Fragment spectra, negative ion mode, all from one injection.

{"id": 1, "precursorCharge": "1-", "selectedIonMz": 263.1657, "energy": 35, "mz": [57.8915,104.9283,148.9180,154.8582,160.0886,162.1044,175.1624,203.0717,205.1595,219.1745,235.1699,263.1646], "RelativeIntensity": [2,7,4,2,5,7,2,2,4,12,6,100], "ann": ["","","","","C11H12O-•","C11H14O-•","","","C14H21O- (C2H2O2 lost)","C15H23O- (CO2 lost)","C15H23O2- (CO lost)","C16H23O3- precursor"]}
Annotation: Ion C16H23O3-, likely [M-H]- of C16H24O3; structure open. (p = 0.94). RT = 586 s.
Ranked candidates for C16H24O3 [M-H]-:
2-(3,5-ditert-butyl-4-hydroxyphenyl)acetic acid, CC(C)(C)c1cc(CC(=O)O)cc(C(C)(C)C)c1O, p=19%
(3,5-ditert-butylphenyl)methyl hydrogen carbonate, CC(C)(C)c1cc(COC(=O)O)cc(C(C)(C)C)c1, p=3%
not listed, p=78%

{"id": 2, "precursorCharge": "1-", "selectedIonMz": 291.8622, "energy": 35, "mz": [78.9185,247.8709,291.8606], "RelativeIntensity": [100,19,11], "ann": ["Br-","C6H4Br2N- (CO2 lost)","C7H4Br2NO2- precursor"]}
Annotation: Ion C7H4Br2NO2-, likely [M-H]- of C7H5Br2NO2; structure open. Likely class: Benzene and substituted derivatives. (p = 0.99). RT = 594 s.
Ranked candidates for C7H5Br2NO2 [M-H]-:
2-amino-3,5-dibromobenzoic acid, Nc1c(Br)cc(Br)cc1C(=O)O, p=13%
4-amino-3,5-dibromobenzoic acid, Nc1c(Br)cc(C(=O)O)cc1Br, p=5%
5-amino-2,4-dibromobenzoic acid, Nc1cc(C(=O)O)c(Br)cc1Br, p=4%
not listed, p=78%

{"id": 3, "precursorCharge": "1-", "selectedIonMz": 267.1244, "energy": 35, "mz": [100.9330,135.0307,179.1434,209.0714,223.0869,223.1332,224.0945,224.1073,239.1182,251.0818,252.0897], "RelativeIntensity": [4,14,42,15,21,100,8,3,3,7,70], "ann": ["","","C12H19O- (C2O4 lost)","","","C13H19O3- (CO2 lost)","","","","",""]}
Annotation: Ion C14H19O5-, likely [M-H]- of C14H20O5; structure open. (p = 0.99). RT = 594 s.
Ranked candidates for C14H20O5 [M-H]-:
CCCCCc1oc(CCC(=O)O)c(C(=O)O)c1C, p=24%
2-(2-carboxyethyl)-4,5-dipropylfuran-3-carboxylic acid, CCCc1oc(CCC(=O)O)c(C(=O)O)c1CCC, p=6%
not listed, p=70%

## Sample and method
Organism or sample type: Homo sapiens
Acquired on: Thermo Fusion Tribrid Orbitrap
Study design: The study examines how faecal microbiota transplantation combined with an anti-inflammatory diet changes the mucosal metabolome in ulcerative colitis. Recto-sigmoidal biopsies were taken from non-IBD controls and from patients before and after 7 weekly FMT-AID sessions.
Material: colon biopsy
Clinical group: non-IBD control
Treatment: none (non-IBD control)
This injection: factor: Control; sample source: Biopsy
Title: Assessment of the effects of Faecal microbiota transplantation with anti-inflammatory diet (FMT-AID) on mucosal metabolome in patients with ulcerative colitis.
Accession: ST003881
